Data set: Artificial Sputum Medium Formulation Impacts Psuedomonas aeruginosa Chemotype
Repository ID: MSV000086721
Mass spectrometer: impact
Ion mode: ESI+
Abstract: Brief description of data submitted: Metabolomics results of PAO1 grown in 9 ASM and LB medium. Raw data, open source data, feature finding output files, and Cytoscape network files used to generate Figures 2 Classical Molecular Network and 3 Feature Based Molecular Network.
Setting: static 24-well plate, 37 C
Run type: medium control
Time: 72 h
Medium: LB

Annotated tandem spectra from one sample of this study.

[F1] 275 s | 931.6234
MAIN PEAKS	412.2843 [C26H38NO3+], 413.2874, 430.2947 [C26H40NO4+], 448.3062 [C26H42NO5+], 466.3151 [C26H44NO6+]
OTHER PEAKS	337.2527 [C24H33O+], 338.2567, 414.2939, 431.2986, 432.3035, 449.3105, 467.3188
ID: The ion is C52H87N2O12+.

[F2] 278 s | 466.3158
MAIN PEAKS	158.0808 [C7H12NO3+], 209.1316 [C16H17+], 227.1420 [C16H19O+], 319.2409 [C24H31+ loss of C2H13NO6], 337.2517 [C24H33O+ loss of C2H11NO5], 412.2834 [C26H38NO3+ loss of 3 H2O], 413.2867
OTHER PEAKS	76.0401 [C2H6NO2+], 107.0860 [C8H11+], 133.1007 [C10H13+], 145.1012 [C11H13+], 147.1169 [C11H15+], 157.1017 [C12H13+], 159.1170 [C12H15+], 161.1324 [C12H17+], 171.1160 [C13H15+], 183.1164 [C14H15+], 185.1319 [C14H17+], 199.1473 [C15H19+], 201.1628 [C15H21+], 211.1471 [C16H19+], 213.1631 [C16H21+], 223.1472 [C17H19+], 225.1638 [C17H21+], 227.1785 [C17H23+], 228.1452, 229.1577, 241.1586 [C17H21O+], 241.1946 [C18H25+], 293.2256, 295.2406, 320.2446, 338.2549, 414.2897, 430.2941 [C26H40NO4+ loss of 2 H2O]
ID: Level 2: glycocholic acid | C26H43NO6 | [M+H]+ | CC(CCC(=O)NCC(=O)O)C1CCC2C3C(O)CC4CC(O)CCC4(C)C3CC(O)C12C A positional isomer or stereoisomer could give the same spectrum.

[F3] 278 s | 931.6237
MAIN PEAKS	412.2838 [C26H38NO3+], 413.2869, 430.2944 [C26H40NO4+], 448.3048 [C26H42NO5+], 466.3152 [C26H44NO6+]
OTHER PEAKS	337.2521 [C24H33O+], 431.2976, 449.3083, 467.3190
ID: The ion is C52H87N2O12+.

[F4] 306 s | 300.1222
MAIN PEAKS	240.2317, 268.0964 [C16H14NO3+ loss of CH4O]
OTHER PEAKS	212.1063 [C14H14NO+ loss of C3H4O3], 241.2346, 269.1002
ID: C17H18NO4+; most likely C17H17NO4 as [M+H]+. No structure assigned.
Structure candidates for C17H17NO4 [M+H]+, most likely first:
  COC(=O)c1cc2cc3c4c(c2oc1=O)CCCN4CCC3 (in silico), p=21%
  something else, p=79%

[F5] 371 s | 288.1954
MAIN PEAKS	159.0680 [C10H9NO+•], 288.1954 [C18H26NO2+ precursor]
OTHER PEAKS	144.0448 [C9H6NO+ loss of C9H20O], 158.0595 [C10H8NO+ loss of C8H18O], 160.0724, 162.0553 [C9H8NO2+ loss of C9H18], 172.0752 [C11H10NO+ loss of C7H16O], 173.0810, 186.0912 [C12H12NO+ loss of C6H14O]
ID: The ion is C18H26NO2+.

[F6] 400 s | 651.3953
MAIN PEAKS	129.0545 [C6H9O3+], 147.0648 [C6H11O4+], 153.1273 [C10H17O+], 171.1371 [C10H19O2+], 189.1478 [C10H21O3+], 239.0904 [C12H15O5+], 275.1133 [C12H19O7+], 293.1227 [C12H21O8+]
OTHER PEAKS	85.0293 [C4H5O2+], 111.0445 [C6H7O2+], 135.1163 [C10H15+], 153.0544 [C8H9O3+], 154.1292, 157.0495 [C7H9O4+], 171.0650 [C8H11O4+], 172.1405, 183.0650 [C9H11O4+], 193.0855 [C11H13O3+], 201.0761 [C9H13O5+], 213.0744, 240.0959, 257.1024 [C12H17O6+], 276.1160, 294.1250, 341.2663, 359.2793 [C20H39O5+]
ID: C32H59O13+; most likely C32H58O13 as [M+H]+. No structure assigned. Class: Fatty Acyls.
Structure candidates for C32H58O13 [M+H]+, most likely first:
  Rha-Rha-C10-C10, CCCCCCCC(CC(=O)O)OC(=O)CC(CCCCCCC)OC1OC(C)C(O)C(O)C1OC1OC(C)C(O)C(O)C1O, p=49%
  CCCCCCCC(CC(=O)O)OC(=O)CC(CCCCCCC)OC1OC(C)C(O)C(OC2OC(C)C(O)C(O)C2O)C1O, p=8%
  something else, p=43%

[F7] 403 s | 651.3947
MAIN PEAKS	129.0543 [C6H9O3+], 135.1157, 147.0646 [C6H11O4+], 153.1270 [C10H17O+], 171.1370 [C10H19O2+], 189.1479 [C10H21O3+], 239.0912 [C12H15O5+], 257.1014 [C12H17O6+], 275.1120 [C12H19O7+], 293.1230 [C12H21O8+]
OTHER PEAKS	83.0489 [C5H7O+], 85.0288 [C4H5O2+], 111.0437 [C6H7O2+], 115.0734, 130.0576, 151.0760 [C9H11O2+], 153.0554 [C8H9O3+], 154.0566, 154.1310, 157.0492 [C7H9O4+], 171.0644 [C8H11O4+], 172.1413, 183.0638, 189.0738, 193.0856 [C11H13O3+], 195.0647 [C10H11O4+], 201.0754 [C9H13O5+], 213.0755 [C10H13O5+], 221.0805 [C12H13O4+], 240.0957, 258.1067, 294.1251, 341.2698 [C20H37O4+], 359.2790 [C20H39O5+]
ID: C32H59O13+; most likely C32H58O13 as [M+H]+. No structure assigned.
Structure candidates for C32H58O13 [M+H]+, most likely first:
  Rha-Rha-C10-C10, CCCCCCCC(CC(=O)O)OC(=O)CC(CCCCCCC)OC1OC(C)C(O)C(O)C1OC1OC(C)C(O)C(O)C1O, p=49%
  CCCCCCCC(CC(=O)O)OC(=O)CC(CCCCCCC)OC1OC(C)C(O)C(OC2OC(C)C(O)C(O)C2O)C1O, p=8%
  something else, p=43%

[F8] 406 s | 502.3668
MAIN PEAKS	502.3676 [C34H48NO2+ precursor]
OTHER PEAKS	72.0817 [C4H10N+], 91.0544 [C7H7+], 104.9810, 117.1134, 135.0811 [C9H11O+], 141.0929, 147.1137, 152.0368, 153.1295, 154.1247, 175.0284, 181.1042, 224.1489, 224.9724, 239.0057, 240.9590, 259.0983 [C18H13NO+•], 265.0414, 271.1118 [C20H15O+], 312.9106, 327.1007, 333.1927, 384.1568, 390.2424 [C26H32NO2+ loss of C8H16], 391.2509 [C26H33NO2+•], 392.2428, 410.3033 [C27H40NO2+ loss of C7H8], 411.3163, 428.2772, 429.4901, 461.2371, 485.1216
ID: The ion is C34H48NO2+.

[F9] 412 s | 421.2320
MAIN PEAKS	146.9817 [C2H5NaO4P+], 221.0547 [C6H15NaO5P+], 321.1444 [C12H27NaO6P+ loss of C6H12O], 421.2321 [C18H39NaO7P+ precursor]
OTHER PEAKS	70.0679, 86.0986, 93.0691, 95.0864, 109.1031, 139.0136, 141.0876 [C6H14NaO2+], 149.0235, 159.0475, 166.0624, 166.9968, 203.0446 [C6H13NaO4P+], 241.1791 [C14H25O3+ loss of C4H14NaO4P], 322.1451, 324.3648, 371.2642
ID: C18H39O7P, [M+Na]+: Tri(butoxyethyl)phosphate or an isomer (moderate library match). CCCCOCCOP(=O)(OCCOCCCC)OCCOCCCC

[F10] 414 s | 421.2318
MAIN PEAKS	146.9820 [C2H5NaO4P+], 321.1441 [C12H27NaO6P+ loss of C6H12O], 421.2324 [C18H39NaO7P+ precursor]
OTHER PEAKS	69.0738, 141.0886 [C6H14NaO2+], 144.0641, 148.0660, 202.9983, 203.0458, 221.0538 [C6H15NaO5P+], 237.1279, 299.0399, 323.1493, 324.3604
ID: C18H39NaO7P+; most likely C18H39O7P as [M+Na]+. No structure assigned.
Structure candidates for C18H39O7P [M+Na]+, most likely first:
  Tri(butoxyethyl)phosphate, CCCCOCCOP(=O)(OCCOCCCC)OCCOCCCC, p=16%
  something else, p=84%

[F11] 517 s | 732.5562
MAIN PEAKS	184.0732 [C5H15NO4P+], 591.5350 [C38H71O4+ loss of C2H8NO4P], 592.5391
OTHER PEAKS	155.0135, 164.0337 [C8H6NO3+], 239.2313, 261.2593, 282.2767, 353.3039 [C22H41O3+], 427.2434 [C19H40O8P+], 590.5157 [C37H68NO4+ loss of C3H11O4P], 593.5443
ID: The ion is C40H79NO8P+. Class: Glycerophospholipids.

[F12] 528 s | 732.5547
MAIN PEAKS	184.0723 [C5H15NO4P+], 591.5323 [C38H71O4+ loss of C2H8NO4P], 592.5412 [C34H75NO4P+ loss of C6H4O4]
OTHER PEAKS	109.1025, 149.1318 [C11H17+], 226.0442, 239.2359 [C16H31O+], 353.3025, 593.5463
ID: The ion is C40H79NO8P+. Class: Glycerophospholipids.

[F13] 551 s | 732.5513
MAIN PEAKS	184.0724 [C5H15NO4P+], 591.5346 [C38H71O4+ loss of C2H8NO4P], 592.5392
OTHER PEAKS	109.0996, 183.0643 [C9H11O4+], 185.0772, 239.2384, 260.1613, 279.2677 [C19H35O+], 282.2733, 341.3087, 353.3104, 589.5140, 593.5457
ID: The ion is C40H79NO8P+.

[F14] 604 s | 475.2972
MAIN PEAKS	251.0466 [C12H12O4P+], 307.1100 [C16H20O4P+ loss of C12H24], 363.1713 [C20H28O4P+ loss of C8H16]
OTHER PEAKS	252.0500, 308.1127, 364.1754, 419.2372
ID: C28H44O4P+; most likely C28H43O4P as [M+H]+. No structure assigned.
Structure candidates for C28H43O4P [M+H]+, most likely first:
  bis(2,4-ditert-butylphenyl) hydrogen phosphate, CC(C)(C)c1ccc(OP(=O)(O)Oc2ccc(C(C)(C)C)cc2C(C)(C)C)c(C(C)(C)C)c1, p=30%
  bis(2,6-ditert-butylphenyl) hydrogen phosphate, CC(C)(C)c1cccc(C(C)(C)C)c1OP(=O)(O)Oc1c(C(C)(C)C)cccc1C(C)(C)C, p=7%
  CC(C)(C)CC(C)(C)c1ccc(OP(=O)(O)Oc2ccc(C(C)(C)CC(C)(C)C)cc2)cc1, p=4%
  bis(3,5-ditert-butylphenyl) hydrogen phosphate, CC(C)(C)c1cc(OP(=O)(O)Oc2cc(C(C)(C)C)cc(C(C)(C)C)c2)cc(C(C)(C)C)c1, p=3%
  something else, p=56%

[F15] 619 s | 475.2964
MAIN PEAKS	251.0460 [C12H12O4P+], 307.1081 [C16H20O4P+ loss of C12H24], 363.1713 [C20H28O4P+ loss of C8H16]
OTHER PEAKS	252.0493, 308.1122, 364.1755, 419.2334 [C24H36O4P+ loss of C4H8]
ID: C28H44O4P+; most likely C28H43O4P as [M+H]+. No structure assigned. Class: Organic phosphoric acids and derivatives.
Structure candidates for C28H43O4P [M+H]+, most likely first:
  bis(2,4-ditert-butylphenyl) hydrogen phosphate, CC(C)(C)c1ccc(OP(=O)(O)Oc2ccc(C(C)(C)C)cc2C(C)(C)C)c(C(C)(C)C)c1, p=30%
  bis(2,6-ditert-butylphenyl) hydrogen phosphate, CC(C)(C)c1cccc(C(C)(C)C)c1OP(=O)(O)Oc1c(C(C)(C)C)cccc1C(C)(C)C, p=7%
  CC(C)(C)CC(C)(C)c1ccc(OP(=O)(O)Oc2ccc(C(C)(C)CC(C)(C)C)cc2)cc1, p=4%
  bis(3,5-ditert-butylphenyl) hydrogen phosphate, CC(C)(C)c1cc(OP(=O)(O)Oc2cc(C(C)(C)C)cc(C(C)(C)C)c2)cc(C(C)(C)C)c1, p=3%
  something else, p=56%

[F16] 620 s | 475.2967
MAIN PEAKS	251.0465 [C12H12O4P+], 307.1086 [C16H20O4P+ loss of C12H24], 363.1711 [C20H28O4P+ loss of C8H16], 364.1757
OTHER PEAKS	252.0496, 308.1123, 365.1777, 419.2327 [C24H36O4P+ loss of C4H8]
ID: C28H44O4P+; most likely C28H43O4P as [M+H]+. No structure assigned. Class: Organic phosphoric acids and derivatives.
Structure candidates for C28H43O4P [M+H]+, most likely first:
  bis(2,4-ditert-butylphenyl) hydrogen phosphate, CC(C)(C)c1ccc(OP(=O)(O)Oc2ccc(C(C)(C)C)cc2C(C)(C)C)c(C(C)(C)C)c1, p=30%
  bis(2,6-ditert-butylphenyl) hydrogen phosphate, CC(C)(C)c1cccc(C(C)(C)C)c1OP(=O)(O)Oc1c(C(C)(C)C)cccc1C(C)(C)C, p=7%
  CC(C)(C)CC(C)(C)c1ccc(OP(=O)(O)Oc2ccc(C(C)(C)CC(C)(C)C)cc2)cc1, p=4%
  bis(3,5-ditert-butylphenyl) hydrogen phosphate, CC(C)(C)c1cc(OP(=O)(O)Oc2cc(C(C)(C)C)cc(C(C)(C)C)c2)cc(C(C)(C)C)c1, p=3%
  something else, p=56%

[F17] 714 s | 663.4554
MAIN PEAKS	439.2024 [C26H32O4P+], 495.2662 [C30H40O4P+ loss of C12H24], 496.2697, 551.3302 [C34H48O4P+ loss of C8H16], 552.3359, 607.3918 [C38H56O4P+ loss of C4H8], 608.3947, 663.4612
OTHER PEAKS	365.0002, 440.2074, 497.2727, 553.3397, 609.3971
ID: [M+H]+, C42H63O4P, CC(C)(C)c1cc(C(C)(C)C)ccc1OP(=O)(Oc1ccc(C(C)(C)C)cc1C(C)(C)C)Oc1ccc(C(C)(C)C)cc1C(C)(C)C, Tris(2,4-di-tert-butylphenyl)phosphate [level 2]

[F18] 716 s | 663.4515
MAIN PEAKS	439.2054, 495.2679, 496.2708, 551.3275 [C34H48O4P+ loss of C8H16], 552.3337, 607.3926 [C38H56O4P+ loss of C4H8], 608.3972 [C38H57O4P+•], 663.4556 [C42H64O4P+ precursor]
OTHER PEAKS	363.1695, 383.1438, 440.2191, 553.3396, 609.4030
ID: [M+H]+ of Tris(2,4-di-tert-butylphenyl)phosphate (C42H63O4P); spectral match. c1cc(OP(=O)(Oc2ccc(C(C)(C)C)cc2C(C)(C)C)Oc2ccc(C(C)(C)C)cc2C(C)(C)C)c(C(C)(C)C)cc1C(C)(C)C. Belongs to Organic acids and derivatives > Organic phosphoric acids and derivatives.
